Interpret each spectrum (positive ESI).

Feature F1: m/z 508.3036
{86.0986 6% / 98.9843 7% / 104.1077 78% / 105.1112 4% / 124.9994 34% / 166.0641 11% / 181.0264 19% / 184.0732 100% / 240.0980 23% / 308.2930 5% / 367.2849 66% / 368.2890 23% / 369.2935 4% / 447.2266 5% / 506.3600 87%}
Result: The ion is C24H47NO8P+. Estimated probability 0.93. RT 442 s.
Peak formulas, by exact mass: 98.9843 H4O4P+ | 104.1077 C5H14NO+ | 124.9994 C2H6O4P+ | 166.0641 C12H8N+ | 181.0264 C5H10O5P+ | 184.0732 C5H15NO4P+ | 240.0980 C12H16O5+• | 367.2849 C22H39O4+

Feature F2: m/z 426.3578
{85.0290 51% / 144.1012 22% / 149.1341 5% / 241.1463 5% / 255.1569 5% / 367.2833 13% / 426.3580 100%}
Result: [M+H]+ of CAR 18:1, C25H47NO4 (rule-based lipid annotation). RT 453 s.
Peak formulas, by exact mass: 85.0290 C4H5O2+ | 144.1012 C7H14NO2+ | 367.2833 C22H39O4+ | 426.3580 C25H48NO4+ precursor

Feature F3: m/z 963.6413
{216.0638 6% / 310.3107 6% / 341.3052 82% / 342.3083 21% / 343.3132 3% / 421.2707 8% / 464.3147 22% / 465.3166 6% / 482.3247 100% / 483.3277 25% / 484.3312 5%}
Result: The ion is C46H97N2O14P2+. Likely class: Glycerophospholipids. Estimated probability 0.95. RT 454 s.
Peak formulas, by exact mass: 216.0638 C5H15NO6P+ | 310.3107 C20H40NO+ | 341.3052 C21H41O3+

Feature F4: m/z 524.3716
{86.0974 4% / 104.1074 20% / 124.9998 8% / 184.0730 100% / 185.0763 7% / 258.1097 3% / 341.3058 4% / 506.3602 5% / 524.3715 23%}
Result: Level 3: LPC 18:0 | C26H54NO7P | [M+H]+. Branching and the place of the chain on the backbone are not determined. RT 459 s.
Peak formulas, by exact mass: 86.0974 C5H12N+ | 104.1074 C5H14NO+ | 124.9998 C2H6O4P+ | 184.0730 C5H15NO4P+ | 341.3058 C21H41O3+ | 506.3602 C26H53NO6P+ | 524.3715 C26H55NO7P+ precursor

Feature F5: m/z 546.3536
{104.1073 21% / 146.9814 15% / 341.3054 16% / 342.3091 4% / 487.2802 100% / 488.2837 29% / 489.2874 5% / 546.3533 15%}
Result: Lipid LPC 18:0 (C26H54NO7P, [M+Na]+), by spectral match. The spectrum gives chain length, not branching or attachment site. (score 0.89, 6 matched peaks). RT 459 s.
Peak formulas, by exact mass: 104.1073 C5H14NO+ | 146.9814 C2H5NaO4P+ | 341.3054 C21H41O3+ | 487.2802 C23H45NaO7P+ | 546.3533 C26H54NNaO7P+ precursor

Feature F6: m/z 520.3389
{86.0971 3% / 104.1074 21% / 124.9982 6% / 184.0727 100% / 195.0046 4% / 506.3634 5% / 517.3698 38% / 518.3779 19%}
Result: Fragments are those of a lysophosphatidylcholine. Mass fits LPC 18:2, C26H50NO7P, as [M+H]+. The chain is known only by its carbons and double bonds. RT 463 s.
Peak formulas, by exact mass: 104.1074 C5H14NO+ | 184.0727 C5H15NO4P+ | 195.0046 C5H8O6P+

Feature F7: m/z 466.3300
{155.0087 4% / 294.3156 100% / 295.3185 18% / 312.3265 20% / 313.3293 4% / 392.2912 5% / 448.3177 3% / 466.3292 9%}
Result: Ion C23H49NO6P+, likely [M+H]+ of C23H48NO6P; structure open. Estimated probability 0.98. RT 465 s.
Peak formulas, by exact mass: 294.3156 C20H40N+ | 312.3265 C20H42NO+ | 392.2912 C20H43NO4P+ | 466.3292 C23H49NO6P+ precursor
Possible structures for C23H48NO6P [M+H]+ (probability): CCCCCCCCC=CCCCCCCCCNCCOP(=O)(O)OCC(O)CO (in silico): 0.09 | something else: 0.91

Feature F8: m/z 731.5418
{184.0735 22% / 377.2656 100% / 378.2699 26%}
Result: The ion is C42H76NaO8+. Estimated probability 0.94. RT 487 s.
Peak formulas, by exact mass: 184.0735 C9H12O4+• | 377.2656 C21H38NaO4+

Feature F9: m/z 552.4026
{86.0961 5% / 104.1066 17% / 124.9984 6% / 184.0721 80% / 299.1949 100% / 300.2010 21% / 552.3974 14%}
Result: LPC 20:0, C28H58NO7P, [M+H]+; lysophosphatidylcholine by its class-specific fragments. Branching and the place of the chain on the backbone are not determined. RT 500 s.
Peak formulas, by exact mass: 86.0961 C5H12N+ | 104.1066 C5H14NO+ | 184.0721 C9H12O4+• | 552.3974 C28H59NO7P+ precursor

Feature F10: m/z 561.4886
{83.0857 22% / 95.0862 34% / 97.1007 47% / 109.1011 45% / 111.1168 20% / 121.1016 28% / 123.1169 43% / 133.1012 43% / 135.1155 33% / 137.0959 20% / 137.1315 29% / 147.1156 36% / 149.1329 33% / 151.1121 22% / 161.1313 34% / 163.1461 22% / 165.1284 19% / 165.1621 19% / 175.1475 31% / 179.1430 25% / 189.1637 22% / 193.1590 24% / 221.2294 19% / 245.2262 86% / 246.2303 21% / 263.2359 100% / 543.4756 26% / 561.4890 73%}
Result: The ion is C36H65O4+. Likely class: Fatty Acyls. Estimated probability 1.00. RT 514 s.
Peak formulas, by exact mass: 83.0857 C6H11+ | 95.0862 C7H11+ | 97.1007 C7H13+ | 109.1011 C8H13+ | 111.1168 C8H15+ | 121.1016 C9H13+ | 123.1169 C9H15+ | 133.1012 C10H13+ | 137.0959 C9H13O+ | 137.1315 C10H17+ | 149.1329 C11H17+ | 151.1121 C10H15O+ | 165.1284 C11H17O+ | 175.1475 C13H19+ | 179.1430 C12H19O+ | 189.1637 C14H21+ | 193.1590 C13H21O+ | 245.2262 C18H29+ | 263.2359 C18H31O+ | 543.4756 C36H63O3+ | 561.4890 C36H65O4+ precursor

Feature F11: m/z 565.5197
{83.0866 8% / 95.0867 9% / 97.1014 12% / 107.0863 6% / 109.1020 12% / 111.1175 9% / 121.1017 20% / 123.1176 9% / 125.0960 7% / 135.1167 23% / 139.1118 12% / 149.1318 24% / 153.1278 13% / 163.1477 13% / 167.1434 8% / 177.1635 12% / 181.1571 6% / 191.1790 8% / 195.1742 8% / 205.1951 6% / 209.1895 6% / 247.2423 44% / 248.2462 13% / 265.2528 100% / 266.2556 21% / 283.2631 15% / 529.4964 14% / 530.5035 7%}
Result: The ion is C36H69O4+. Estimated probability 1.00. RT 539 s.
Peak formulas, by exact mass: 97.1014 C7H13+ | 107.0863 C8H11+ | 109.1020 C8H13+ | 111.1175 C8H15+ | 121.1017 C9H13+ | 123.1176 C9H15+ | 125.0960 C8H13O+ | 135.1167 C10H15+ | 139.1118 C9H15O+ | 149.1318 C11H17+ | 153.1278 C10H17O+ | 163.1477 C12H19+ | 167.1434 C11H19O+ | 177.1635 C13H21+ | 191.1790 C14H23+ | 195.1742 C13H23O+ | 205.1951 C15H25+ | 209.1895 C14H25O+ | 247.2423 C18H31+ | 265.2528 C18H33O+ | 283.2631 C18H35O2+ | 529.4964 C36H65O2+

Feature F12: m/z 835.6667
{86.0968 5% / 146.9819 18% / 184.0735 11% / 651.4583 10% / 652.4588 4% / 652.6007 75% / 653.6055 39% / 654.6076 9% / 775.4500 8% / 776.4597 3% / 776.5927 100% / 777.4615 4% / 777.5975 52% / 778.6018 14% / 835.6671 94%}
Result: Lipid SM 42:2;O2 (C47H93N2O6P, [M+Na]+); chains and positions are not fixed. Estimated probability 0.99. RT 540 s.
Peak formulas, by exact mass: 86.0968 C5H12N+ | 146.9819 C2H5NaO4P+ | 776.5927 C44H84NNaO6P+ | 835.6671 C47H93N2NaO6P+ precursor

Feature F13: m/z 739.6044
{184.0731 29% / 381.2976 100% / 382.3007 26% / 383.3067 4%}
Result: The ion is C42H84NaO8+. Estimated probability 0.96. RT 546 s.
Peak formulas, by exact mass: 184.0731 C9H12O4+• | 381.2976 C21H42NaO4+

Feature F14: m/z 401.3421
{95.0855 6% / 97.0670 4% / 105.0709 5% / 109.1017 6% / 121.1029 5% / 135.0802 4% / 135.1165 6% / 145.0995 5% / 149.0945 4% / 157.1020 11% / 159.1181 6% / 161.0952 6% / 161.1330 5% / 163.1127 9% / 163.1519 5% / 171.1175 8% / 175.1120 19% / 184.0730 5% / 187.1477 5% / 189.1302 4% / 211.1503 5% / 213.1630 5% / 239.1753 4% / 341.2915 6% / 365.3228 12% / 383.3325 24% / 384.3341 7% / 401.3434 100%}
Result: Ion C27H45O2+, likely [M+H]+ of C27H44O2; structure open. Estimated probability 0.91. RT 566 s.
Peak formulas, by exact mass: 95.0855 C7H11+ | 109.1017 C8H13+ | 135.0802 C9H11O+ | 135.1165 C10H15+ | 157.1020 C12H13+ | 161.0952 C11H13O+ | 161.1330 C12H17+ | 163.1127 C11H15O+ | 171.1175 C13H15+ | 175.1120 C12H15O+ | 187.1477 C14H19+ | 213.1630 C16H21+ | 383.3325 C27H43O+ | 401.3434 C27H45O2+ precursor
Possible structures for C27H44O2 [M+H]+ (probability): 7-Oxocholesterol, CC(C)CCCC(C)C1CCC2C3C(=O)C=C4CC(O)CCC4(C)C3CCC12C: 0.30 | CC(C)CCCC(C)C1CCC2C3C(C=O)=C4CC(O)CCC4(C)C3CCC12C: 0.05 | alfacalcidol, C=C1C(=CC=C2CCCC3(C)C2CCC3C(C)CCCC(C)C)CC(O)CC1O: 0.05 | something else: 0.60

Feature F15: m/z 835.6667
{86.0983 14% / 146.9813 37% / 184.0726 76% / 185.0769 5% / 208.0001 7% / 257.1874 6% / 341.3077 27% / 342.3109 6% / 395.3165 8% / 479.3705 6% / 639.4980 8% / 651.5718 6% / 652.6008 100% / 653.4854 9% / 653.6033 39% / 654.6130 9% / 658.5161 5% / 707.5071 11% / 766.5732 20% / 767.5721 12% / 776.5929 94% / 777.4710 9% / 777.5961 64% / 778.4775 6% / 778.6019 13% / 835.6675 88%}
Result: Lipid SM 42:2;O2 (C47H93N2O6P, [M+Na]+); chains and positions are not fixed. Estimated probability 0.96. RT 572 s.
Peak formulas, by exact mass: 146.9813 C2H5NaO4P+ | 257.1874 C16H26NaO+ | 653.4854 C36H71NaO6P+ | 707.5071 C38H73N2NaO6P+ | 776.5929 C44H84NNaO6P+ | 835.6675 C47H93N2NaO6P+ precursor

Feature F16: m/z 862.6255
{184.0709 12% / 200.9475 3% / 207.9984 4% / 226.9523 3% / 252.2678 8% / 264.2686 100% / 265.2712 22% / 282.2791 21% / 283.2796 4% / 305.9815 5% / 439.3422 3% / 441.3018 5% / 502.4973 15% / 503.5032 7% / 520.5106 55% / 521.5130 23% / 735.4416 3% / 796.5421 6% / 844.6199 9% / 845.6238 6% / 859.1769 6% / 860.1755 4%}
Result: [M+H]+ of Hex2Cer 18:1;O2/16:0, C46H87NO13; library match, given at the level the spectrum supports. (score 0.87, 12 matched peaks). RT 604 s.
Peak formulas, by exact mass: 252.2678 C17H34N+ | 264.2686 C18H34N+ | 282.2791 C18H36NO+ | 502.4973 C34H64NO+ | 520.5106 C34H66NO2+

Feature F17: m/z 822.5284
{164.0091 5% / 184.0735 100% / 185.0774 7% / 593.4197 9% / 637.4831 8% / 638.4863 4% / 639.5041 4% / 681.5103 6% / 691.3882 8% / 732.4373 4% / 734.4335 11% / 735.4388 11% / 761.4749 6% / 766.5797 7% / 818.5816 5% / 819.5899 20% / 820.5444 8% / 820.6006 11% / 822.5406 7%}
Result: The ion is C45H77NO10P+. Estimated probability 1.00. RT 611 s.
Peak formulas, by exact mass: 184.0735 C5H15NO4P+ | 681.5103 C43H69O6+ | 761.4749 C43H70O9P+

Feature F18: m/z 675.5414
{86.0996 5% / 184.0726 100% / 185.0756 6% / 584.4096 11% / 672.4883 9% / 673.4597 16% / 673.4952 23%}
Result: SM 32:1;O2, C37H75N2O6P, [M+H]+; sphingomyelin by its class-specific fragments. Only the total of carbons and double bonds is known. RT 615 s.
Peak formulas, by exact mass: 184.0726 C5H15NO4P+

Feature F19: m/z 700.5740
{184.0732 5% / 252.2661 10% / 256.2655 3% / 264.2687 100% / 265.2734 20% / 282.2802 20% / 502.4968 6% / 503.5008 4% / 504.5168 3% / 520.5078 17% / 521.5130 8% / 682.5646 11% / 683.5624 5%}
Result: Level 3: HexCer 18:1;O2/16:0 | C40H77NO8 | [M+H]+. Double-bond positions are not determined. RT 624 s.
Peak formulas, by exact mass: 264.2687 C18H34N+ | 282.2802 C18H36NO+ | 502.4968 C34H64NO+ | 520.5078 C34H66NO2+ | 682.5646 C40H76NO7+

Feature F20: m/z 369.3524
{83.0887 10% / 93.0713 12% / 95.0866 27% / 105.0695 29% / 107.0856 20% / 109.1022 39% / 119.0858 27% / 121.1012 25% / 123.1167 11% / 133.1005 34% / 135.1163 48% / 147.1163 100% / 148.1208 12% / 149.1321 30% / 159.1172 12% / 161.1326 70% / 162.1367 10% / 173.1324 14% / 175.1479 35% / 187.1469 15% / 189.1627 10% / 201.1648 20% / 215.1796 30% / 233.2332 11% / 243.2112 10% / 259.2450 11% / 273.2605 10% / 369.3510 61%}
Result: The ion is C27H45+. Estimated probability 1.00. RT 660 s.
Peak formulas, by exact mass: 105.0695 C8H9+ | 107.0856 C8H11+ | 109.1022 C8H13+ | 119.0858 C9H11+ | 121.1012 C9H13+ | 123.1167 C9H15+ | 133.1005 C10H13+ | 135.1163 C10H15+ | 147.1163 C11H15+ | 149.1321 C11H17+ | 159.1172 C12H15+ | 161.1326 C12H17+ | 173.1324 C13H17+ | 175.1479 C13H19+ | 215.1796 C16H23+ | 243.2112 C18H27+ | 369.3510 C27H45+ precursor

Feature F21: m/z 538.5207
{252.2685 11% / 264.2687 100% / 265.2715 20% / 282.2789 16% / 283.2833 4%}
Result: [M+H]+ of Cer 18:1;O2/16:0, C34H67NO3 (rule-based lipid annotation). RT 680 s.
Peak formulas, by exact mass: 252.2685 C17H34N+ | 264.2687 C18H34N+ | 282.2789 C18H36NO+

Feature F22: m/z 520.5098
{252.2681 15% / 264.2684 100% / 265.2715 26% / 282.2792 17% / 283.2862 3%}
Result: Head-group and chain ions give ceramide: Cer 18:1;O2/16:0, C34H67NO3, [M+H-H2O]+. Double-bond positions are not determined. RT 680 s.
Peak formulas, by exact mass: 252.2681 C17H34N+ | 264.2684 C18H34N+ | 282.2792 C18H36NO+

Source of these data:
Source given for the study: food metagenome
Acquired on: maXis
Preparation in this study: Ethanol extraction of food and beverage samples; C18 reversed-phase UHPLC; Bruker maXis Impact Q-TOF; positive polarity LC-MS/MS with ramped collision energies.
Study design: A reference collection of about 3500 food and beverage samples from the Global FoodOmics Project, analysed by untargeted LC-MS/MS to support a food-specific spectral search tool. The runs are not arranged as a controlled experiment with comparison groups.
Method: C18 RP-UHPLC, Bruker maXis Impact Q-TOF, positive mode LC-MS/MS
Extract: ethanol
Material: food and beverage
Dataset: Global Foodomics dataset 3500
Keywords: food
Repository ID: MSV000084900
